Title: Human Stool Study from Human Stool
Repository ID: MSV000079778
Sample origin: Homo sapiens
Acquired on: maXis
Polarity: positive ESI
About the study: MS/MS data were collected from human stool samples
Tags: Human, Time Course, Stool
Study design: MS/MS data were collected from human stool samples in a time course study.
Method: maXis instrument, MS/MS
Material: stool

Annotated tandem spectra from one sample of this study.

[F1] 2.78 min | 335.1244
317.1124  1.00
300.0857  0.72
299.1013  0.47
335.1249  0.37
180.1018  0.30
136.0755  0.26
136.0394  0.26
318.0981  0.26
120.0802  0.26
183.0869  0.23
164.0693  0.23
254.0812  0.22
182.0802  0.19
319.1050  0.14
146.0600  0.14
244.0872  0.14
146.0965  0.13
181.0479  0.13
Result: The ion is C16H19N2O6+.
Peak assignments: m/z 120.0802 C8H10N+ | m/z 136.0394 C7H6NO2+ | m/z 136.0755 C8H10NO+ | m/z 146.0600 C9H8NO+ | m/z 146.0965 C10H12N+ | m/z 164.0693 C9H10NO2+ | m/z 180.1018 C10H14NO2+ | m/z 181.0479 C9H9O4+ | m/z 182.0802 C9H12NO3+ | m/z 254.0812 C15H12NO3+ loss of CH7NO3 | m/z 299.1013 C16H15N2O4+ loss of 2 H2O | m/z 300.0857 C16H14NO5+ loss of H2O + NH3 | m/z 317.1124 C16H17N2O5+ loss of H2O | m/z 318.0981 C16H16NO6+ loss of NH3 | m/z 335.1249 C16H19N2O6+ (precursor)

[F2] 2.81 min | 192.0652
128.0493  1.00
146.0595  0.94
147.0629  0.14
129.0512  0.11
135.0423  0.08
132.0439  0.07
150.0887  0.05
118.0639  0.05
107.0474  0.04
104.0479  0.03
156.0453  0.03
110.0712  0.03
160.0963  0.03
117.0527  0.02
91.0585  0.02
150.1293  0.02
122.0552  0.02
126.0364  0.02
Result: [M+H]+ of C10H9NO3. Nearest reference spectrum (2-oxo-2,3-dihydro-1H-indol-3-yl)acetic acid, OC1=Nc2ccccc2C1CC(=O)O; the fit is partial, so an isomer is as likely. Alternative with the same formula: 2-oxo-1,2,3,4-tetrahydroquinoline-4-carboxylic acid (O=C1CC(C(=O)O)c2ccccc2N1).
Peak assignments: m/z 104.0479 C7H6N+ loss of C3H4O3 | m/z 118.0639 C8H8N+ loss of C2H2O3 | m/z 128.0493 C9H6N+ loss of CH2O2 + H2O | m/z 132.0439 C8H6NO+ loss of C2H4O2 | m/z 146.0595 C9H8NO+ loss of CH2O2

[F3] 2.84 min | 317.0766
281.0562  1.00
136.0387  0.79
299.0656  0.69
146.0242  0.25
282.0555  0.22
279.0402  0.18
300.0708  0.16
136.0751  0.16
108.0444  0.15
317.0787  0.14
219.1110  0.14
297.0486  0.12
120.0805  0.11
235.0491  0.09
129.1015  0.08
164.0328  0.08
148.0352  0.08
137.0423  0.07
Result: Ion C15H13N2O6+, likely [M+H]+ of C15H12N2O6; structure open.
Peak assignments: m/z 108.0444 C6H6NO+ | m/z 136.0387 C7H6NO2+ | m/z 164.0328 C8H6NO3+ | m/z 281.0562 C15H9N2O4+ loss of 2 H2O | m/z 299.0656 C15H11N2O5+ loss of H2O | m/z 317.0787 C15H13N2O6+ (precursor)

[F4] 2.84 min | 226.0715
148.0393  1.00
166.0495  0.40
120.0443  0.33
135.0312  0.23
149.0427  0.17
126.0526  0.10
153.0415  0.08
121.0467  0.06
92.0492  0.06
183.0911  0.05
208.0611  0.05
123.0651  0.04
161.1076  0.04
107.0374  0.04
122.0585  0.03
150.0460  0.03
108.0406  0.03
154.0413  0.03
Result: Ion C10H12NO5+, likely [M+H]+ of C10H11NO5; structure open.
Possible structures for C10H11NO5 [M+H]+ (probability): O=C(O)CCNc1cc(C(=O)O)ccc1O (in silico) 17% | something else 83%
Peak assignments: m/z 92.0492 C6H6N+ | m/z 120.0443 C7H6NO+ | m/z 148.0393 C8H6NO2+ loss of C2H6O3 | m/z 166.0495 C8H8NO3+ loss of C2H4O2 | m/z 208.0611 C10H10NO4+ loss of H2O

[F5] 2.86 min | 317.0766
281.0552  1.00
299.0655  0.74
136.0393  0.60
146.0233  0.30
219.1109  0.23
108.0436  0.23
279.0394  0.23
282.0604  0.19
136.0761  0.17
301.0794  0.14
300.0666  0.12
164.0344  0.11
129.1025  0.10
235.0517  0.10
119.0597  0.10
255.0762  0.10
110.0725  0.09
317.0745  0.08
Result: Ion C15H13N2O6+, likely [M+H]+ of C15H12N2O6; structure open.
Peak assignments: m/z 108.0436 C6H6NO+ | m/z 119.0597 C7H7N2+ | m/z 136.0393 C7H6NO2+ | m/z 164.0344 C8H6NO3+ | m/z 255.0762 C14H11N2O3+ loss of CH2O3 | m/z 281.0552 C15H9N2O4+ loss of 2 H2O | m/z 299.0655 C15H11N2O5+ loss of H2O | m/z 317.0745 C15H13N2O6+ (precursor)

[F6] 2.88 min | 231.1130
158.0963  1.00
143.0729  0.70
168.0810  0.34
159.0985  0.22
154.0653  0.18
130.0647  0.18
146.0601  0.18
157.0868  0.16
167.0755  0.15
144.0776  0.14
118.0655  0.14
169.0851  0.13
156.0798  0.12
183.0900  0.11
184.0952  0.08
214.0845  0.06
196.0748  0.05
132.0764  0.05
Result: Formula C13H14N2O2, ion [M+H]+. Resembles Tetrahydroharman-3-carboxylic acid (CC1NC(C(=O)O)Cc2c1[nH]c1ccccc21) but not peak for peak; possibly an isomer.
Peak assignments: m/z 118.0655 C8H8N+ | m/z 130.0647 C9H8N+ | m/z 146.0601 C9H8NO+ loss of C4H7NO | m/z 154.0653 C11H8N+ loss of C2H7NO2 | m/z 156.0798 C11H10N+ loss of C2H5NO2 | m/z 158.0963 C11H12N+ loss of C2H3NO2 | m/z 168.0810 C12H10N+ loss of CH5NO2 | m/z 196.0748 C13H10NO+ loss of H2O + NH3 | m/z 214.0845 C13H12NO2+ loss of NH3

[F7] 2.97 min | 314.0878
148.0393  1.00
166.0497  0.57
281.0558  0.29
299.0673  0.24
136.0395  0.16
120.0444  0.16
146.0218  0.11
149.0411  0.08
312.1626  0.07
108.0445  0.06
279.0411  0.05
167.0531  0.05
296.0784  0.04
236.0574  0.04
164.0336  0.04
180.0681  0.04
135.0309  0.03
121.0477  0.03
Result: Ion C13H16NO8+, likely [M+H]+ of C13H15NO8; structure open.
Possible structures for C13H15NO8 [M+H]+ (probability): CC(O)(CC(Nc1cc(C(=O)O)ccc1O)C(=O)O)C(=O)O 17% | O=CC(O)C(O)C(O)C(=O)CNc1c(O)cccc1C(=O)O (in silico) 3% | something else 80%
Peak assignments: m/z 108.0445 C6H6NO+ | m/z 120.0444 C7H6NO+ | m/z 136.0395 C7H6NO2+ | m/z 148.0393 C8H6NO2+ | m/z 166.0497 C8H8NO3+

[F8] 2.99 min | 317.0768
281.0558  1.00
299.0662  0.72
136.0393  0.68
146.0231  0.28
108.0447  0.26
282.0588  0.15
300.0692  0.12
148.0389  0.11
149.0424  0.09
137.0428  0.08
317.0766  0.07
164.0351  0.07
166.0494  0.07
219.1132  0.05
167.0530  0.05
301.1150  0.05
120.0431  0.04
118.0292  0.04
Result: Ion C15H13N2O6+, likely [M+H]+ of C15H12N2O6; structure open.
Peak assignments: m/z 108.0447 C6H6NO+ | m/z 136.0393 C7H6NO2+ | m/z 148.0389 C8H6NO2+ | m/z 164.0351 C8H6NO3+ | m/z 166.0494 C8H8NO3+ | m/z 281.0558 C15H9N2O4+ loss of 2 H2O | m/z 299.0662 C15H11N2O5+ loss of H2O | m/z 317.0766 C15H13N2O6+ (precursor)

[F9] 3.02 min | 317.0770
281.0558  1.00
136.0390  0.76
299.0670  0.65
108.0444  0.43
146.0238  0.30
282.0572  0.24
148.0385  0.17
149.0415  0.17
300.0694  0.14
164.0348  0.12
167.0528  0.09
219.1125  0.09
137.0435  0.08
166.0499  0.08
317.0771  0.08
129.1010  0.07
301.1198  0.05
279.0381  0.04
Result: Ion C15H13N2O6+, likely [M+H]+ of C15H12N2O6; structure open.
Peak assignments: m/z 108.0444 C6H6NO+ | m/z 136.0390 C7H6NO2+ | m/z 148.0385 C8H6NO2+ | m/z 164.0348 C8H6NO3+ | m/z 166.0499 C8H8NO3+ | m/z 281.0558 C15H9N2O4+ loss of 2 H2O | m/z 299.0670 C15H11N2O5+ loss of H2O | m/z 317.0771 C15H13N2O6+ (precursor)

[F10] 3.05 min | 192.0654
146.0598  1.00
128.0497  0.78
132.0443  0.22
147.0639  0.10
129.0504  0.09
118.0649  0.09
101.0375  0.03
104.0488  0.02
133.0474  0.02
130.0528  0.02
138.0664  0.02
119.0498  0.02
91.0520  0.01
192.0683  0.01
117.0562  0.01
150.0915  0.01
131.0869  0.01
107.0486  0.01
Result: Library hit: (2-oxo-2,3-dihydro-1H-indol-3-yl)acetic acid; C10H9NO3; [M+H]+; O=C(O)CC1C(O)=Nc2ccccc21.
Peak assignments: m/z 101.0375 C8H5+ loss of C2H5NO3 | m/z 104.0488 C7H6N+ loss of C3H4O3 | m/z 118.0649 C8H8N+ loss of C2H2O3 | m/z 128.0497 C9H6N+ loss of CH2O2 + H2O | m/z 132.0443 C8H6NO+ (piece *C1C(O)=Nc2ccccc21) | m/z 146.0598 C9H8NO+ loss of CH2O2

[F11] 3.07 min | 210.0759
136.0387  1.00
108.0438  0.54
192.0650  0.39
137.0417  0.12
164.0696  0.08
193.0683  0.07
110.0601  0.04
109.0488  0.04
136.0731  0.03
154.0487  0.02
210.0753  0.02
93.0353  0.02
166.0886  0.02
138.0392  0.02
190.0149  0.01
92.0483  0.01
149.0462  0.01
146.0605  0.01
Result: The ion is C10H12NO4+.
Peak assignments: m/z 108.0438 C6H6NO+ | m/z 110.0601 C6H8NO+ | m/z 136.0387 C7H6NO2+ loss of C3H6O2 | m/z 164.0696 C9H10NO2+ loss of CH2O2 | m/z 192.0650 C10H10NO3+ loss of H2O | m/z 210.0753 C10H12NO4+ (precursor)

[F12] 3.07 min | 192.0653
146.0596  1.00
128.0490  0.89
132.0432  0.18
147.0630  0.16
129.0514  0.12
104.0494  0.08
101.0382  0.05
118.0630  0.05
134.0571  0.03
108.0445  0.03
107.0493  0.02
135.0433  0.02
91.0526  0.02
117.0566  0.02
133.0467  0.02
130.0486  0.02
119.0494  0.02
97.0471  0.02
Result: [M+H]+ of (2-oxo-2,3-dihydro-1H-indol-3-yl)acetic acid (C10H9NO3); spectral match. O=C(O)CC1C(O)=Nc2ccccc21 Co-elutes with F11, which gives this ion as a fragment: possibly formed in the source.
Peak assignments: m/z 91.0526 C7H7+ benzyl/tropylium | m/z 101.0382 C8H5+ loss of C2H5NO3 | m/z 104.0494 C7H6N+ loss of C3H4O3 | m/z 128.0490 C9H6N+ loss of CH2O2 + H2O | m/z 132.0432 C8H6NO+ (piece *C1C(O)=Nc2ccccc21) | m/z 146.0596 C9H8NO+ loss of CH2O2

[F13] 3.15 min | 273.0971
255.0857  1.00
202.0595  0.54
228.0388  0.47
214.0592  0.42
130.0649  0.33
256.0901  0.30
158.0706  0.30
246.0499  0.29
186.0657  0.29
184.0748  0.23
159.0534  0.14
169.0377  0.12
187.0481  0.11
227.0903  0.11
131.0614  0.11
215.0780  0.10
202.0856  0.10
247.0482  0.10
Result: Ion C13H13N4O3+, likely [M+H]+ of C13H12N4O3; structure open.
Peak assignments: m/z 130.0649 C9H8N+ | m/z 131.0614 C8H7N2+ | m/z 158.0706 C9H8N3+ | m/z 159.0534 C9H7N2O+ | m/z 184.0748 C12H10NO+ loss of CH3N3O2 | m/z 186.0657 C10H8N3O+ loss of C3H5NO2 | m/z 187.0481 C10H7N2O2+ loss of C3H6N2O | m/z 202.0595 C10H8N3O2+ loss of C3H5NO | m/z 202.0856 C12H12NO2+ loss of CHN3O | m/z 214.0592 C11H8N3O2+ loss of C2H5NO | m/z 227.0903 C12H11N4O+ loss of CH2O2 | m/z 228.0388 C11H6N3O3+ loss of C2H7N | m/z 255.0857 C13H11N4O2+ loss of H2O

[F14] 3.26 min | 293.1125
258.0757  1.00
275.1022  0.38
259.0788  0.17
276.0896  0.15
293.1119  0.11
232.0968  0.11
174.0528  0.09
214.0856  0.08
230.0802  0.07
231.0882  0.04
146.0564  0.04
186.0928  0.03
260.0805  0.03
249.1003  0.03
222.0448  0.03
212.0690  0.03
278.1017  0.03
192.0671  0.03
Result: The ion is C14H17N2O5+.
Peak assignments: m/z 214.0856 C13H12NO2+ loss of CH5NO3 | m/z 230.0802 C13H12NO3+ loss of CH5NO2 | m/z 232.0968 C13H14NO3+ loss of CH3NO2 | m/z 258.0757 C14H12NO4+ loss of H2O + NH3 | m/z 275.1022 C14H15N2O4+ loss of H2O | m/z 293.1119 C14H17N2O5+ (precursor)

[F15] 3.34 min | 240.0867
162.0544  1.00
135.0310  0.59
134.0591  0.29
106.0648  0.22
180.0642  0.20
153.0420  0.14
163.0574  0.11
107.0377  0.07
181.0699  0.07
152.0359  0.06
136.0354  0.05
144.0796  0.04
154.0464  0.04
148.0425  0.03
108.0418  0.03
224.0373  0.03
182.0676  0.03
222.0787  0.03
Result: Ion C11H14NO5+, likely [M+H]+ of C11H13NO5; structure open. Class: Carboxylic acids and derivatives.
Peak assignments: m/z 106.0648 C7H8N+ | m/z 134.0591 C8H8NO+ | m/z 144.0796 C10H10N+ loss of CH4O5 | m/z 162.0544 C9H8NO2+ loss of C2H6O3 | m/z 180.0642 C9H10NO3+ loss of C2H4O2

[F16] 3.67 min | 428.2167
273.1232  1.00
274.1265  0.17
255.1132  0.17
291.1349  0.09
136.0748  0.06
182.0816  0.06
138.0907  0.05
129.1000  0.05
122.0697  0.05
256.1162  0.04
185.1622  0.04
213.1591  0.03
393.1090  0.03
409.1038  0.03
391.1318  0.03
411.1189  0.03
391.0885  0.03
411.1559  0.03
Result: The ion is C23H30N3O5+.
Peak assignments: m/z 122.0697 C6H8N3+ | m/z 136.0748 C8H10NO+ | m/z 138.0907 C8H12NO+ | m/z 182.0816 C9H12NO3+ | m/z 255.1132 C15H15N2O2+ | m/z 273.1232 C15H17N2O3+

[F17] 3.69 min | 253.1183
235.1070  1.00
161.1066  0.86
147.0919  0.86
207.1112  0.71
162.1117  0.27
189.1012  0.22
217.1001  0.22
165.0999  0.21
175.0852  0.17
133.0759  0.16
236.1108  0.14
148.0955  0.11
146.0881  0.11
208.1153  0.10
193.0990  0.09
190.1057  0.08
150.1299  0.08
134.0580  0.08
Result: Ion C12H17N2O4+, likely [M+H]+ of C12H16N2O4; structure open.
Possible structures for C12H16N2O4 [M+H]+ (probability): 3-ethyl-2,5-pyrazinedipropanoic acid, CCc1nc(CCC(=O)O)cnc1CCC(=O)O 43% | Cc1nc(CCC(=O)O)c(C)nc1CCC(=O)O 11% | O=C(O)CCCc1cnc(CCCC(=O)O)cn1 (in silico) 3% | something else 43%
Peak assignments: m/z 133.0759 C8H9N2+ | m/z 147.0919 C9H11N2+ | m/z 161.1066 C10H13N2+ loss of C2H4O4 | m/z 175.0852 C10H11N2O+ loss of C2H6O3 | m/z 189.1012 C11H13N2O+ loss of CH2O2 + H2O | m/z 207.1112 C11H15N2O2+ loss of CH2O2 | m/z 235.1070 C12H15N2O3+ loss of H2O

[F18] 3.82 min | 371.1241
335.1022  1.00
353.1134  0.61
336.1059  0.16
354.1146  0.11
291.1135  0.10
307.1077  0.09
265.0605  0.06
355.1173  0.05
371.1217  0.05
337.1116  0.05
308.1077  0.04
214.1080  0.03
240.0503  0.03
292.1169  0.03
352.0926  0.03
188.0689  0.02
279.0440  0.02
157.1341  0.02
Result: The ion is C19H19N2O6+.
Peak assignments: m/z 265.0605 C15H9N2O3+ | m/z 291.1135 C18H15N2O2+ loss of CH4O4 | m/z 307.1077 C18H15N2O3+ loss of CH2O2 + H2O | m/z 335.1022 C19H15N2O4+ loss of 2 H2O | m/z 353.1134 C19H17N2O5+ loss of H2O | m/z 371.1217 C19H19N2O6+ (precursor)

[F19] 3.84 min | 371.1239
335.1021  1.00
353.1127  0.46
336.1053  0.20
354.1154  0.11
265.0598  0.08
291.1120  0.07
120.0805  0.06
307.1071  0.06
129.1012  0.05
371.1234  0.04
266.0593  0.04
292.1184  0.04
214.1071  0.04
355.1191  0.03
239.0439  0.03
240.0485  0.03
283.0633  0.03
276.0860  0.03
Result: The ion is C19H19N2O6+.
Peak assignments: m/z 120.0805 C8H10N+ | m/z 265.0598 C15H9N2O3+ | m/z 291.1120 C18H15N2O2+ loss of CH4O4 | m/z 307.1071 C18H15N2O3+ loss of CH2O2 + H2O | m/z 335.1021 C19H15N2O4+ loss of 2 H2O | m/z 353.1127 C19H17N2O5+ loss of H2O | m/z 371.1234 C19H19N2O6+ (precursor)

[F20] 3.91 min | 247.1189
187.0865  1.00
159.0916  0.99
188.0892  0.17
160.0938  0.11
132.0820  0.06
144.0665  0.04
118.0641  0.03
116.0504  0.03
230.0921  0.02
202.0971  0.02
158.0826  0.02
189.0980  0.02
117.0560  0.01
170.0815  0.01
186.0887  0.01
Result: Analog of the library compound (Nc1nc(O)c(Cc2c[nH]c3ccccc23)o1); mass difference +17.0265, +H3N. That gives C12H15N4O2+. The link is tentative.
Peak assignments: m/z 118.0641 C8H8N+ | m/z 159.0916 C10H11N2+ loss of C2H4N2O2 | m/z 187.0865 C11H11N2O+ loss of CH4N2O | m/z 202.0971 C11H12N3O+ loss of CH3NO | m/z 230.0921 C12H12N3O2+ loss of NH3

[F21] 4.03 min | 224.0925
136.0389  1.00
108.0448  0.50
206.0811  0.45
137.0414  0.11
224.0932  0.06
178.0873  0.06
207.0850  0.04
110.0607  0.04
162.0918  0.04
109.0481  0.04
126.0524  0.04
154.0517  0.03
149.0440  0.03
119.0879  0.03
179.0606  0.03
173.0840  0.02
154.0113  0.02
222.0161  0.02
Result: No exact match. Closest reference: N-Acetyl Mesalazine, CC(=O)Nc1ccc(O)c(C(=O)O)c1 ([M+H]+ 196.0604), shifted by +28.0313 (+C2H4). That gives C11H13NO4 ([M+H]+). Treat the relationship as a lead only.
Peak assignments: m/z 108.0448 C6H6NO+ | m/z 136.0389 C7H6NO2+ loss of C4H8O2 | m/z 178.0873 C10H12NO2+ loss of CH2O2 | m/z 206.0811 C11H12NO3+ loss of H2O | m/z 224.0932 C11H14NO4+ (precursor)

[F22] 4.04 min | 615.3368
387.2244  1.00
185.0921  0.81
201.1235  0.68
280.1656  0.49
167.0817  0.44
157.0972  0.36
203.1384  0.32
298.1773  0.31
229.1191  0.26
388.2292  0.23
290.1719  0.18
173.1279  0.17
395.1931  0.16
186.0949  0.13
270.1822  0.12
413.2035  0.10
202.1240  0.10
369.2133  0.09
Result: Ion C27H47N6O10+, likely [M+H]+ of C27H46N6O10; structure open.
Peak assignments: m/z 157.0972 C7H13N2O2+ | m/z 167.0817 C8H11N2O2+ | m/z 173.1279 C8H17N2O2+ | m/z 185.0921 C8H13N2O3+ | m/z 201.1235 C9H17N2O3+ | m/z 203.1384 C9H19N2O3+ | m/z 280.1656 C14H22N3O3+ | m/z 413.2035 C18H29N4O7+

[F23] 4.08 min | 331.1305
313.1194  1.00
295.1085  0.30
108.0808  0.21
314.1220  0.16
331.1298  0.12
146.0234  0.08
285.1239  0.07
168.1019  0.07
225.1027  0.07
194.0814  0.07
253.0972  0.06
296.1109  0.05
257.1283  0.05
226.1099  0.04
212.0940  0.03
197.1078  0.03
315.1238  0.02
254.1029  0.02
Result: Ion C17H19N2O5+, likely [M+H]+ of C17H18N2O5; structure open.
Peak assignments: m/z 108.0808 C7H10N+ | m/z 168.1019 C9H14NO2+ | m/z 194.0814 C10H12NO3+ | m/z 225.1027 C14H13N2O+ | m/z 253.0972 C15H13N2O2+ loss of C2H6O3 | m/z 257.1283 C15H17N2O2+ loss of C2H2O3 | m/z 285.1239 C16H17N2O3+ loss of CH2O2 | m/z 295.1085 C17H15N2O3+ loss of 2 H2O | m/z 313.1194 C17H17N2O4+ loss of H2O | m/z 331.1298 C17H19N2O5+ (precursor)

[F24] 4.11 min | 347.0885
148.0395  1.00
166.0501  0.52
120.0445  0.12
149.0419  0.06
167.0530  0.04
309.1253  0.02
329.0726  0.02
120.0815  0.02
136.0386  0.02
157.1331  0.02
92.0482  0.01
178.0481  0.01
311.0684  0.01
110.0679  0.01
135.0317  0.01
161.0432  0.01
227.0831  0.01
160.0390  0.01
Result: Ion C16H15N2O7+, likely [M+H]+ of C16H14N2O7; structure open.
Peak assignments: m/z 120.0445 C7H6NO+ | m/z 148.0395 C8H6NO2+ | m/z 166.0501 C8H8NO3+

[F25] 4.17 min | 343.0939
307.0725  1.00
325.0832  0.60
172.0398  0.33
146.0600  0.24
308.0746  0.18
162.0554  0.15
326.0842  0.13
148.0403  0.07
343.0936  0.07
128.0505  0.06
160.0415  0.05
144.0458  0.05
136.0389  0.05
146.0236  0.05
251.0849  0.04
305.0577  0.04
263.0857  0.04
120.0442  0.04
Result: Ion C17H15N2O6+, likely [M+H]+ of C17H14N2O6; structure open.
Peak assignments: m/z 128.0505 C9H6N+ | m/z 136.0389 C7H6NO2+ | m/z 146.0600 C9H8NO+ | m/z 148.0403 C8H6NO2+ | m/z 162.0554 C9H8NO2+ | m/z 172.0398 C10H6NO2+ | m/z 307.0725 C17H11N2O4+ loss of 2 H2O | m/z 325.0832 C17H13N2O5+ loss of H2O | m/z 343.0936 C17H15N2O6+ (precursor)

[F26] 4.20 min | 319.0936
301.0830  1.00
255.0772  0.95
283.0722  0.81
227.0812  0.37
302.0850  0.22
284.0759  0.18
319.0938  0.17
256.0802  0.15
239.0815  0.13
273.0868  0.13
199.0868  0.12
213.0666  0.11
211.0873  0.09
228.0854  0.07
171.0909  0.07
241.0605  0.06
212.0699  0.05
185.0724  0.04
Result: Ion C15H15N2O6+, likely [M+H]+ of C15H14N2O6; structure open.
Peak assignments: m/z 171.0909 C11H11N2+ | m/z 199.0868 C12H11N2O+ | m/z 211.0873 C13H11N2O+ | m/z 212.0699 C13H10NO2+ | m/z 213.0666 C12H9N2O2+ | m/z 227.0812 C13H11N2O2+ loss of C2H4O4 | m/z 239.0815 C14H11N2O2+ loss of CH4O4 | m/z 241.0605 C13H9N2O3+ loss of C2H6O3 | m/z 255.0772 C14H11N2O3+ loss of CH2O2 + H2O | m/z 273.0868 C14H13N2O4+ loss of CH2O2 | m/z 283.0722 C15H11N2O4+ loss of 2 H2O | m/z 301.0830 C15H13N2O5+ loss of H2O | m/z 319.0938 C15H15N2O6+ (precursor)

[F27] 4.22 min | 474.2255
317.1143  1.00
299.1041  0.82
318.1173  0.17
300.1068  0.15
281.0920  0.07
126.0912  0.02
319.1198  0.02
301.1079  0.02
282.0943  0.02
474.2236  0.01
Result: The ion is C24H32N3O7+.
Peak assignments: m/z 281.0920 C16H13N2O3+ | m/z 474.2236 C24H32N3O7+ (precursor)

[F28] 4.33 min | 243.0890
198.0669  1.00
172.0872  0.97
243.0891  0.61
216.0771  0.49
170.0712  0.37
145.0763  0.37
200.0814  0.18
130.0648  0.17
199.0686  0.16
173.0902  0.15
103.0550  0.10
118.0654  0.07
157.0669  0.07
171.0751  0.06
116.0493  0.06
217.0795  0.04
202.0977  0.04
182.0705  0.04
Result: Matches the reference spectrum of lumichrome. Formula C12H10N4O2, ion [M+H]+, structure Cc1cc2nc3[nH]c(=O)[nH]c(=O)c3nc2cc1C.
Peak assignments: m/z 103.0550 C8H7+ | m/z 118.0654 C8H8N+ | m/z 130.0648 C9H8N+ | m/z 145.0763 C9H9N2+ loss of C3H2N2O2 | m/z 170.0712 C10H8N3+ loss of C2H3NO2 | m/z 172.0872 C10H10N3+ loss of C2HNO2 | m/z 182.0705 C11H8N3+ loss of CH3NO2 | m/z 198.0669 C11H8N3O+ loss of CH3NO | m/z 200.0814 C11H10N3O+ loss of HNCO | m/z 216.0771 C11H10N3O2+ loss of HCN | m/z 243.0891 C12H11N4O2+ (precursor)

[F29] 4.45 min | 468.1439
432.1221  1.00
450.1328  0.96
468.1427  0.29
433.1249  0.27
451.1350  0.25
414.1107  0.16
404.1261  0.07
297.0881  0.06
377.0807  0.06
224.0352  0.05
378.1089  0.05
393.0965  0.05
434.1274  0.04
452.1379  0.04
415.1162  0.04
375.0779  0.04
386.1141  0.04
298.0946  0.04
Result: Precursor ion composition C21H19FN7O5+; no structure assigned.
Peak assignments: m/z 404.1261 C20H15FN7O2+ loss of CH2O2 + H2O | m/z 414.1107 C21H13FN7O2+ loss of 3 H2O | m/z 432.1221 C21H15FN7O3+ loss of 2 H2O | m/z 450.1328 C21H17FN7O4+ loss of H2O | m/z 468.1427 C21H19FN7O5+ (precursor)
